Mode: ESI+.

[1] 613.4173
m/z 96.0810, abundance 19, label C6H10N+
m/z 100.1122, abundance 21, label C6H14N+
m/z 111.0440, abundance 8, label C6H7O2+
m/z 114.0915, abundance 92, label C6H12NO+
m/z 128.0708, abundance 12, label C6H10NO2+
m/z 129.0912, abundance 17, label C7H13O2+
m/z 182.1548, abundance 21, label C11H20NO+
m/z 206.1188, abundance 14
m/z 209.1657, abundance 17, label C12H21N2O+
m/z 210.1490, abundance 100, label C12H20NO2+
m/z 224.1287, abundance 22, label C12H18NO3+
m/z 227.1755, abundance 7, label C12H23N2O2+
m/z 228.1592, abundance 15, label C12H22NO3+
m/z 256.1550, abundance 12, label C13H22NO4+
m/z 337.2109, abundance 20
m/z 355.2599, abundance 8, label C19H35N2O4+
m/z 358.2709, abundance 19, label C18H36N3O4+
m/z 372.2862, abundance 18, label C19H38N3O4+
m/z 468.3074, abundance 8, label C24H42N3O6+
m/z 482.3237, abundance 21, label C25H44N3O6+
m/z 595.4078, abundance 15, label C31H55N4O7+ loss of H2O
m/z 613.4178, abundance 73, label C31H57N4O8+ (precursor)
-> Likely formula C31H56N4O8 ([M+H]+, ion C31H57N4O8+). Class: Fatty Acyls. Confidence 0.97. Elutes at 367 s.

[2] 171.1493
m/z 83.0856, abundance 11, label C6H11+ loss of C3H8N2O
m/z 89.0709, abundance 76, label C3H9N2O+ loss of C6H10
m/z 100.1120, abundance 1
m/z 171.1490, abundance 100, label C9H19N2O+ (precursor)
-> Likely formula C9H18N2O ([M+H]+, ion C9H19N2O+). Confidence 0.94. Elutes at 339 s.
Chance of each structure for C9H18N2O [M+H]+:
  2-amino-N-cyclohexylpropanamide, CC(N)C(=O)NC1CCCCC1: 8%
  2-(methylamino)-N-(1-methylcyclopentyl)acetamide, CNCC(=O)NC1(C)CCCC1: 4%
  1-Cyclohexyl-3-ethylurea, CCNC(=O)NC1CCCCC1: 4%
  none of these: 84%

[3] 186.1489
m/z 79.0546, abundance 4, label C6H7+
m/z 81.0701, abundance 8, label C6H9+
m/z 88.0758, abundance 8, label C4H10NO+ loss of C6H10O
m/z 88.1122, abundance 6, label C5H14N+ loss of C5H6O2
m/z 91.0544, abundance 20, label C7H7+ loss of C3H13NO2
m/z 93.0700, abundance 21, label C7H9+ loss of C3H11NO2
m/z 95.0856, abundance 65, label C7H11+ loss of C3H9NO2
m/z 98.0966, abundance 3, label C6H12N+ loss of C4H8O2
m/z 100.0758, abundance 4, label C5H10NO+ loss of C5H10O
m/z 107.0856, abundance 3
m/z 109.0649, abundance 4, label C7H9O+ loss of C3H11NO
m/z 109.1013, abundance 69, label C8H13+ loss of C2H7NO2
m/z 112.0759, abundance 3
m/z 112.1122, abundance 6, label C7H14N+ loss of C3H6O2
m/z 116.1070, abundance 6, label C6H14NO+ loss of C4H6O
m/z 119.0857, abundance 44, label C9H11+ loss of CH9NO2
m/z 134.0964, abundance 13, label C9H12N+ loss of CH8O2
m/z 136.1123, abundance 8, label C9H14N+ loss of CH6O2
m/z 137.0962, abundance 84, label C9H13O+ loss of CH7NO
m/z 154.1228, abundance 32, label C9H16NO+ loss of CH4O
m/z 155.1069, abundance 3
m/z 186.1490, abundance 100, label C10H20NO2+ (precursor)
-> Ion formula C10H20NO2+; adduct and structure open. Confidence 1.00. Elutes at 358 s.

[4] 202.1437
m/z 86.0603, abundance 2
m/z 86.0965, abundance 97, label C5H12N+
m/z 107.0857, abundance 1
m/z 128.1070, abundance 65, label C7H14NO+ loss of C3H6O2
m/z 153.0907, abundance 1
m/z 160.1333, abundance 25, label C8H18NO2+ loss of C2H2O
m/z 170.1176, abundance 100, label C9H16NO2+ loss of CH4O
m/z 184.0756, abundance 1
m/z 202.1435, abundance 5, label C10H20NO3+ (precursor)
-> Ion formula C10H20NO3+; adduct and structure open. Confidence 1.00. Elutes at 365 s.

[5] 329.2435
m/z 85.0649, abundance 3
m/z 88.1122, abundance 9, label C5H14N+
m/z 96.0807, abundance 3
m/z 110.0601, abundance 2
m/z 111.0441, abundance 2
m/z 114.0914, abundance 95, label C6H12NO+
m/z 115.0754, abundance 2
m/z 132.1019, abundance 2
m/z 152.1434, abundance 2
m/z 170.1540, abundance 49, label C10H20NO+
m/z 180.1382, abundance 2
m/z 197.1648, abundance 4, label C11H21N2O+
m/z 198.1488, abundance 100, label C11H20NO2+
m/z 206.1174, abundance 2
m/z 214.1439, abundance 4
m/z 224.1283, abundance 4
m/z 242.1387, abundance 11, label C12H20NO4+ loss of C5H13N
m/z 311.2330, abundance 3
m/z 329.2436, abundance 37, label C17H33N2O4+ (precursor)
-> Ion formula C17H33N2O4+; adduct and structure open. Class: Fatty Acyls. Confidence 1.00. Elutes at 372 s.

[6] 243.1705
m/z 82.0654, abundance 1
m/z 85.0649, abundance 5, label C5H9O+
m/z 88.1122, abundance 10, label C5H14N+
m/z 100.0757, abundance 1
m/z 110.0601, abundance 1
m/z 111.0441, abundance 1
m/z 128.0708, abundance 2
m/z 152.1435, abundance 2
m/z 170.1541, abundance 73, label C10H20NO+ loss of C2H3NO2
m/z 180.1384, abundance 2
m/z 198.1489, abundance 100, label C11H20NO2+ loss of CH3NO
m/z 243.1710, abundance 3, label C12H23N2O3+ (precursor)
-> Likely formula C12H22N2O3 ([M+H]+, ion C12H23N2O3+). Confidence 0.74. Elutes at 355 s.

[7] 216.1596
m/z 85.0649, abundance 5, label C5H9O+
m/z 88.1122, abundance 4, label C5H14N+
m/z 93.0700, abundance 1
m/z 95.0857, abundance 1
m/z 100.0757, abundance 100, label C5H10NO+
m/z 107.0858, abundance 1
m/z 114.0912, abundance 3
m/z 115.0754, abundance 23, label C6H11O2+
m/z 121.1012, abundance 2
m/z 132.1019, abundance 16, label C6H14NO2+ loss of C5H8O
m/z 135.1167, abundance 2
m/z 139.1115, abundance 1
m/z 141.0911, abundance 1
m/z 152.1437, abundance 2
m/z 153.1275, abundance 2
m/z 163.1118, abundance 3
m/z 170.1540, abundance 37, label C10H20NO+ loss of CH2O2
m/z 180.1376, abundance 1
m/z 181.1224, abundance 8, label C11H17O2+ loss of H2O + NH3
m/z 198.1489, abundance 38, label C11H20NO2+ loss of H2O
m/z 199.1330, abundance 2
m/z 216.1589, abundance 3, label C11H22NO3+ (precursor)
-> Likely formula C11H21NO3 ([M+H]+, ion C11H22NO3+). Confidence 0.98. Elutes at 360 s.

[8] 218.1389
m/z 81.0701, abundance 5, label C6H9+
m/z 85.0286, abundance 4, label C4H5O2+
m/z 95.0856, abundance 14, label C7H11+
m/z 99.0441, abundance 4
m/z 99.0804, abundance 2
m/z 105.0700, abundance 3
m/z 113.0961, abundance 69, label C7H13O+
m/z 123.0804, abundance 17, label C8H11O+ loss of C2H9NO3
m/z 141.0910, abundance 100, label C8H13O2+ loss of C2H7NO2
m/z 156.0738, abundance 2
m/z 159.1015, abundance 2
m/z 174.0842, abundance 2
m/z 201.1121, abundance 27, label C10H17O4+ loss of NH3
-> Ion formula C10H20NO4+; adduct and structure open. Confidence 1.00. Elutes at 368 s.

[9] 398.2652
m/z 96.0808, abundance 10, label C6H10N+
m/z 98.0965, abundance 45, label C6H12N+
m/z 114.0914, abundance 20, label C6H12NO+
m/z 126.0914, abundance 96, label C7H12NO+
m/z 129.0910, abundance 10, label C7H13O2+
m/z 158.1178, abundance 6, label C8H16NO2+
m/z 178.1224, abundance 2
m/z 180.1384, abundance 2
m/z 206.1176, abundance 13, label C12H16NO2+
m/z 224.1283, abundance 28, label C12H18NO3+
m/z 228.1597, abundance 5, label C12H22NO3+
m/z 242.1398, abundance 1
m/z 256.1544, abundance 100, label C13H22NO4+
m/z 317.1382, abundance 1
m/z 335.1488, abundance 2
m/z 345.1672, abundance 1
m/z 363.1437, abundance 3
m/z 363.1815, abundance 1
m/z 381.1514, abundance 2
-> Ion formula probably C20H36N3O5+. Confidence 0.84. Elutes at 347 s.

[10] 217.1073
m/z 81.0701, abundance 1
m/z 83.0493, abundance 17, label C5H7O+
m/z 83.0857, abundance 2
m/z 85.0650, abundance 4, label C5H9O+
m/z 87.0444, abundance 1
m/z 89.0235, abundance 2
m/z 89.0599, abundance 10, label C4H9O2+
m/z 93.0700, abundance 1
m/z 101.0598, abundance 15, label C5H9O2+
m/z 111.0441, abundance 58, label C6H7O2+
m/z 111.0807, abundance 2
m/z 113.0598, abundance 3
m/z 121.1010, abundance 2
m/z 125.0597, abundance 2
m/z 127.0754, abundance 5, label C7H11O2+ loss of C3H6O3
m/z 129.0547, abundance 24, label C6H9O3+ loss of C4H8O2
m/z 137.0598, abundance 1
m/z 155.0704, abundance 100, label C8H11O3+ loss of C2H6O2
m/z 173.0810, abundance 93, label C8H13O4+ loss of C2H4O
m/z 199.0961, abundance 10, label C10H15O4+ loss of H2O
m/z 199.1515, abundance 2
m/z 217.1071, abundance 77, label C10H17O5+ (precursor)
-> Ion formula C10H17O5+; adduct and structure open. Confidence 0.99. Elutes at 336 s.

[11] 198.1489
m/z 79.0545, abundance 8, label C6H7+
m/z 81.0701, abundance 6, label C6H9+
m/z 83.0492, abundance 6, label C5H7O+
m/z 85.0652, abundance 6, label C5H9O+
m/z 88.1122, abundance 11, label C5H14N+
m/z 91.0543, abundance 7, label C7H7+
m/z 93.0700, abundance 10, label C7H9+
m/z 95.0856, abundance 5, label C7H11+
m/z 97.0648, abundance 7, label C6H9O+
m/z 107.0857, abundance 11, label C8H11+ loss of C3H9NO2
m/z 121.1012, abundance 7, label C9H13+ loss of C2H7NO2
m/z 124.0836, abundance 7
m/z 135.1169, abundance 37, label C10H15+ loss of CH5NO2
m/z 145.1011, abundance 4, label C11H13+ loss of 2 H2O + NH3
m/z 152.1437, abundance 16, label C10H18N+ loss of CH2O2
m/z 153.1273, abundance 7, label C10H17O+ loss of CH3NO
m/z 163.1119, abundance 5, label C11H15O+ loss of H2O + NH3
m/z 166.0945, abundance 4
m/z 170.1542, abundance 100, label C10H20NO+ loss of CO
m/z 180.1381, abundance 12, label C11H18NO+ loss of H2O
m/z 181.1230, abundance 9, label C11H17O2+ loss of NH3
m/z 198.1489, abundance 51, label C11H20NO2+ (precursor)
-> Ion formula C11H20NO2+; adduct and structure open. Possibly formed in the source. Confidence 1.00. Elutes at 359 s.

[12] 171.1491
m/z 81.0702, abundance 1
m/z 83.0857, abundance 2
m/z 86.0967, abundance 1
m/z 88.9527, abundance 1
m/z 89.0711, abundance 9, label C3H9N2O+ loss of C6H10
m/z 91.0543, abundance 3
m/z 93.0700, abundance 3
m/z 95.0856, abundance 4
m/z 100.1121, abundance 26, label C6H14N+ loss of C3H5NO
m/z 107.0855, abundance 1
m/z 109.1013, abundance 20, label C8H13+ loss of CH6N2O
m/z 111.0804, abundance 2
m/z 111.1170, abundance 2
m/z 113.1074, abundance 3
m/z 119.0856, abundance 4
m/z 125.0963, abundance 2
m/z 126.1279, abundance 1
m/z 136.1121, abundance 4
m/z 137.0962, abundance 7
m/z 142.1466, abundance 12
m/z 154.1228, abundance 100, label C9H16NO+ loss of NH3
m/z 171.1489, abundance 25, label C9H19N2O+ (precursor)
-> Likely formula C9H18N2O ([M+H]+, ion C9H19N2O+). Confidence 0.72. Elutes at 354 s.
Chance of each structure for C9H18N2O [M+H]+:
  2-[1-(aminomethyl)cyclohexyl]acetamide, NCC1(CC(N)=O)CCCCC1: 18%
  7-(3-aminopropyl)azepan-2-one, NCCCC1CCCCC(=O)N1: 3%
  none of these: 79%

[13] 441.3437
m/z 88.1121, abundance 10, label C5H14N+
m/z 100.0757, abundance 5, label C5H10NO+
m/z 100.1121, abundance 22, label C6H14N+
m/z 111.0441, abundance 8, label C6H7O2+
m/z 128.0706, abundance 15, label C6H10NO2+
m/z 170.1540, abundance 47, label C10H20NO+
m/z 182.1540, abundance 22, label C11H20NO+
m/z 197.1647, abundance 6, label C11H21N2O+
m/z 198.1488, abundance 95, label C11H20NO2+
m/z 209.1649, abundance 19, label C12H21N2O+
m/z 210.1488, abundance 100, label C12H20NO2+
m/z 227.1755, abundance 16, label C12H23N2O2+
m/z 228.1595, abundance 11, label C12H22NO3+
m/z 244.2020, abundance 29, label C12H26N3O2+
m/z 297.2537, abundance 21, label C17H33N2O2+
m/z 314.2803, abundance 21, label C17H36N3O2+
m/z 336.2281, abundance 12
m/z 337.2122, abundance 22
m/z 354.2388, abundance 16, label C18H32N3O4+ loss of C5H13N
m/z 423.3330, abundance 11, label C23H43N4O3+ loss of H2O
m/z 424.3171, abundance 43, label C23H42N3O4+ loss of NH3
m/z 441.3435, abundance 70, label C23H45N4O4+ (precursor)
-> Ion formula C23H45N4O4+; adduct and structure open. Confidence 0.99. Elutes at 354 s.

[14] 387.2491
m/z 86.0601, abundance 6, label C4H8NO+
m/z 98.0601, abundance 4, label C5H8NO+
m/z 100.1121, abundance 29, label C6H14N+
m/z 101.0598, abundance 9, label C5H9O2+
m/z 111.0441, abundance 8, label C6H7O2+
m/z 114.0550, abundance 36, label C5H8NO2+
m/z 126.0550, abundance 6, label C6H8NO2+
m/z 128.0707, abundance 6, label C6H10NO2+
m/z 129.0547, abundance 11, label C6H9O3+
m/z 168.1383, abundance 6, label C10H18NO+
m/z 182.1541, abundance 15, label C11H20NO+
m/z 196.1333, abundance 100, label C11H18NO2+
m/z 210.1490, abundance 45, label C12H20NO2+
m/z 213.1599, abundance 10, label C11H21N2O2+
m/z 227.1754, abundance 4, label C12H23N2O2+
m/z 228.1597, abundance 19, label C12H22NO3+
m/z 242.1750, abundance 7, label C13H24NO3+
m/z 245.1860, abundance 6, label C12H25N2O3+
m/z 259.2017, abundance 6, label C13H27N2O3+
m/z 323.1967, abundance 58, label C17H27N2O4+ loss of C2H8O2
m/z 355.2230, abundance 41, label C18H31N2O5+ loss of CH4O
m/z 387.2493, abundance 18, label C19H35N2O6+ (precursor)
-> Likely formula C19H34N2O6 ([M+H]+, ion C19H35N2O6+). Confidence 1.00. Elutes at 359 s.

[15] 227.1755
m/z 83.0857, abundance 5, label C6H11+
m/z 85.0650, abundance 2
m/z 89.0598, abundance 7
m/z 91.0543, abundance 3
m/z 93.0700, abundance 12, label C7H9+
m/z 95.0492, abundance 5, label C6H7O+
m/z 100.1121, abundance 100, label C6H14N+
m/z 107.0855, abundance 3
m/z 109.0648, abundance 2
m/z 111.0440, abundance 3
m/z 121.0648, abundance 39, label C8H9O+
m/z 121.1012, abundance 4
m/z 123.0805, abundance 6, label C8H11O+
m/z 149.0962, abundance 4
m/z 163.1118, abundance 3
m/z 165.0913, abundance 6
m/z 167.1067, abundance 3
m/z 181.1224, abundance 8, label C11H17O2+ loss of CH6N2
m/z 191.1064, abundance 2
m/z 209.1185, abundance 3
m/z 209.1652, abundance 32, label C12H21N2O+ loss of H2O
m/z 227.1758, abundance 50, label C12H23N2O2+ (precursor)
-> Ion formula C12H23N2O2+; adduct and structure open. Confidence 0.98. Elutes at 361 s.

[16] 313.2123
m/z 98.0965, abundance 32, label C6H12N+
m/z 114.0915, abundance 31, label C6H12NO+
m/z 126.0914, abundance 100, label C7H12NO+
-> Ion formula C16H29N2O4+; adduct and structure open. Confidence 0.99. Elutes at 356 s.

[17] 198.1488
m/z 82.0653, abundance 1
m/z 83.0493, abundance 2
m/z 85.0649, abundance 5, label C5H9O+
m/z 88.1121, abundance 10, label C5H14N+
m/z 100.0757, abundance 2
m/z 110.0600, abundance 1
m/z 111.0440, abundance 2
m/z 152.1434, abundance 5, label C10H18N+ loss of CH2O2
m/z 156.1382, abundance 1
m/z 170.1539, abundance 100, label C10H20NO+ loss of CO
m/z 180.1382, abundance 3
m/z 198.1487, abundance 21, label C11H20NO2+ (precursor)
-> Ion formula C11H20NO2+; adduct and structure open. Confidence 1.00. Elutes at 346 s.

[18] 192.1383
m/z 91.0542, abundance 2
m/z 100.0757, abundance 6, label C5H10NO+ loss of C7H8
m/z 109.0648, abundance 3
m/z 119.0492, abundance 100, label C8H7O+ loss of C4H11N
m/z 128.0193, abundance 1
m/z 164.1067, abundance 1
m/z 192.1383, abundance 86, label C12H18NO+ (precursor)
-> Ion formula C12H18NO+; adduct and structure open. Class: Benzene and substituted derivatives. Confidence 1.00. Elutes at 362 s.

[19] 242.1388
m/z 84.0810, abundance 100, label C5H10N+
m/z 96.0808, abundance 9, label C6H10N+
m/z 114.0551, abundance 8, label C5H8NO2+
m/z 114.0912, abundance 14, label C6H12NO+
m/z 119.0854, abundance 8, label C9H11+
m/z 121.1011, abundance 9, label C9H13+
m/z 123.0802, abundance 11, label C8H11O+
m/z 125.0597, abundance 13, label C7H9O2+
m/z 126.0915, abundance 9, label C7H12NO+
m/z 137.0600, abundance 17, label C8H9O2+
m/z 147.0805, abundance 12, label C10H11O+ loss of C2H9NO3
m/z 161.0958, abundance 10, label C11H13O+ loss of CH7NO3
m/z 165.0912, abundance 22, label C10H13O2+ loss of C2H7NO2
m/z 179.1072, abundance 10, label C11H15O2+ loss of CH5NO2
m/z 179.1430, abundance 11
m/z 189.0910, abundance 9, label C12H13O2+ loss of 2 H2O + NH3
m/z 207.1018, abundance 17, label C12H15O3+ loss of H2O + NH3
m/z 207.1378, abundance 18
m/z 210.1125, abundance 8, label C11H16NO3+ loss of CH4O
m/z 225.1128, abundance 16, label C12H17O4+ loss of NH3
m/z 225.1485, abundance 20
m/z 242.1362, abundance 12, label C12H20NO4+ (precursor)
-> Ion formula C12H20NO4+; adduct and structure open. Confidence 0.99. Elutes at 343 s.

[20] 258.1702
m/z 83.0495, abundance 3
m/z 87.0442, abundance 25, label C4H7O2+
m/z 91.0543, abundance 96, label C7H7+
m/z 95.0857, abundance 3
m/z 98.0965, abundance 27
m/z 109.0651, abundance 2
m/z 121.1011, abundance 5, label C9H13+
m/z 123.0802, abundance 10, label C8H11O+
m/z 126.0914, abundance 100
m/z 131.0704, abundance 10, label C6H11O3+
m/z 135.1170, abundance 5, label C10H15+
m/z 139.1121, abundance 9, label C9H15O+
m/z 145.1015, abundance 7, label C11H13+
m/z 163.1121, abundance 7, label C11H15O+ loss of C2H9NO3
m/z 167.1068, abundance 16, label C10H15O2+ loss of C3H9NO2
m/z 177.1277, abundance 3
m/z 181.1221, abundance 7, label C11H17O2+ loss of C2H7NO2
m/z 195.1375, abundance 3
m/z 205.1225, abundance 11, label C13H17O2+ loss of 2 H2O + NH3
m/z 223.1331, abundance 54, label C13H19O3+ loss of H2O + NH3
m/z 241.1063, abundance 3
m/z 241.1438, abundance 15, label C13H21O4+ loss of NH3
-> Ion formula probably C13H24NO4+. Another ion of the same compound would help confirm this. Confidence 0.69. Elutes at 361 s.

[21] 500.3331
m/z 96.0808, abundance 20, label C6H10N+
m/z 100.1121, abundance 17, label C6H14N+
m/z 111.0441, abundance 7, label C6H7O2+
m/z 114.0914, abundance 44, label C6H12NO+
m/z 128.0706, abundance 13, label C6H10NO2+
m/z 129.0910, abundance 28, label C7H13O2+
m/z 140.0706, abundance 5, label C7H10NO2+
m/z 178.1227, abundance 6, label C11H16NO+
m/z 182.1540, abundance 24, label C11H20NO+
m/z 206.1176, abundance 20, label C12H16NO2+
m/z 209.1649, abundance 9, label C12H21N2O+
m/z 210.1489, abundance 100, label C12H20NO2+
m/z 224.1282, abundance 29, label C12H18NO3+
m/z 227.1755, abundance 6, label C12H23N2O2+
m/z 228.1596, abundance 25, label C12H22NO3+
m/z 245.1860, abundance 13, label C12H25N2O3+
m/z 256.1544, abundance 29, label C13H22NO4+
m/z 337.2123, abundance 26, label C18H29N2O4+
m/z 355.2227, abundance 11, label C18H31N2O5+
m/z 355.2605, abundance 9, label C19H35N2O4+
m/z 482.3226, abundance 36, label C25H44N3O6+ loss of H2O
m/z 500.3331, abundance 49, label C25H46N3O7+ (precursor)
-> Likely formula C25H45N3O7 ([M+H]+, ion C25H46N3O7+). Confidence 0.98. Elutes at 350 s.

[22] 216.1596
m/z 85.0648, abundance 5, label C5H9O+
m/z 88.1121, abundance 12, label C5H14N+
m/z 110.0600, abundance 1
m/z 111.0440, abundance 2
m/z 114.0913, abundance 17, label C6H12NO+
m/z 146.1175, abundance 2
m/z 152.1433, abundance 3
m/z 156.1382, abundance 1
m/z 170.1538, abundance 100, label C10H20NO+ loss of CH2O2
m/z 180.1382, abundance 2
m/z 198.1487, abundance 80, label C11H20NO2+ loss of H2O
m/z 216.1591, abundance 3, label C11H22NO3+ (precursor)
-> Ion formula C11H22NO3+; adduct and structure open. Class: Fatty Acyls. Confidence 1.00. Elutes at 346 s.

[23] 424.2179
m/z 83.0493, abundance 2
m/z 101.0597, abundance 2
m/z 111.0441, abundance 9, label C6H7O2+
m/z 129.0547, abundance 4
m/z 155.0703, abundance 28, label C8H11O3+
m/z 173.0810, abundance 100, label C8H13O4+
m/z 196.1334, abundance 1
m/z 199.0966, abundance 1
m/z 217.1070, abundance 18, label C10H17O5+
m/z 261.1335, abundance 16, label C12H21O6+
m/z 297.1499, abundance 2
m/z 315.1595, abundance 1
m/z 323.1967, abundance 1
m/z 325.1437, abundance 1
m/z 343.1548, abundance 3
m/z 343.1913, abundance 2
m/z 345.1540, abundance 3
m/z 361.1660, abundance 3
m/z 371.1457, abundance 3
m/z 371.1860, abundance 1
m/z 389.1848, abundance 15
m/z 407.1699, abundance 4
-> Likely formula C18H30O10 ([M+NH4]+, ion C18H34NO10+). Class: Carboxylic acids and derivatives. Confidence 1.00. Elutes at 359 s.
Chance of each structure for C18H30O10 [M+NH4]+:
  O=C(O)CCCCC(=O)OCCOCCOCCOC(=O)CCCCC(=O)O: 30%
  O=C(CCCCC(=O)OCCOC(=O)CCCCC(=O)OCCO)OCCO: 5%
  O=C(O)CCCCC(=O)OCCOCCOC(=O)CCCCC(=O)OCCO (in silico): 3%
  none of these: 62%

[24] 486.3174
m/z 86.0603, abundance 9, label C4H8NO+
m/z 96.0808, abundance 29, label C6H10N+
m/z 100.1121, abundance 13, label C6H14N+
m/z 114.0551, abundance 44, label C5H8NO2+
m/z 114.0915, abundance 65, label C6H12NO+
m/z 126.0549, abundance 8, label C6H8NO2+
m/z 129.0912, abundance 31, label C7H13O2+
m/z 178.1223, abundance 10, label C11H16NO+
m/z 196.1333, abundance 100, label C11H18NO2+
m/z 206.1176, abundance 27, label C12H16NO2+
m/z 210.1489, abundance 24, label C12H20NO2+
m/z 213.1600, abundance 14, label C11H21N2O2+
m/z 214.1433, abundance 8, label C11H20NO3+
m/z 224.1283, abundance 44, label C12H18NO3+
m/z 228.1597, abundance 9, label C12H22NO3+
m/z 231.1715, abundance 8
m/z 256.1544, abundance 51, label C13H22NO4+
m/z 323.1970, abundance 59, label C17H27N2O4+
m/z 341.2082, abundance 12, label C17H29N2O5+
m/z 372.2868, abundance 10, label C19H38N3O4+
m/z 468.3071, abundance 54, label C24H42N3O6+ loss of H2O
m/z 486.3183, abundance 63, label C24H44N3O7+ (precursor)
-> Likely formula C24H43N3O7 ([M+H]+, ion C24H44N3O7+). Confidence 0.98. Elutes at 337 s.

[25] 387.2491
m/z 96.0808, abundance 16, label C6H10N+
m/z 100.1122, abundance 5, label C6H14N+
m/z 111.0442, abundance 4
m/z 114.0915, abundance 100, label C6H12NO+
m/z 115.0755, abundance 3
m/z 128.0706, abundance 3
m/z 129.0910, abundance 14, label C7H13O2+
m/z 146.1177, abundance 3
m/z 178.1226, abundance 4, label C11H16NO+
m/z 182.1538, abundance 6, label C11H20NO+
m/z 206.1177, abundance 15, label C12H16NO2+
m/z 210.1490, abundance 22, label C12H20NO2+
m/z 224.1284, abundance 21, label C12H18NO3+
m/z 228.1595, abundance 8, label C12H22NO3+
m/z 242.1389, abundance 9, label C12H20NO4+
m/z 242.1749, abundance 6, label C13H24NO3+
m/z 256.1546, abundance 23, label C13H22NO4+
m/z 337.2133, abundance 6, label C18H29N2O4+ loss of CH6O2
m/z 352.1471, abundance 2
m/z 355.2241, abundance 3
m/z 369.2385, abundance 5, label C19H33N2O5+ loss of H2O
m/z 387.2492, abundance 29, label C19H35N2O6+ (precursor)
-> Likely formula C19H34N2O6 ([M+H]+, ion C19H35N2O6+). Confidence 1.00. Elutes at 338 s.

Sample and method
Source given for the study: environmental samples
Instrument: Q Exactive
Material: reef water dissolved organic matter
Setting: coral reef
Data set: Moorea2021 Diel PearlJam Recharge
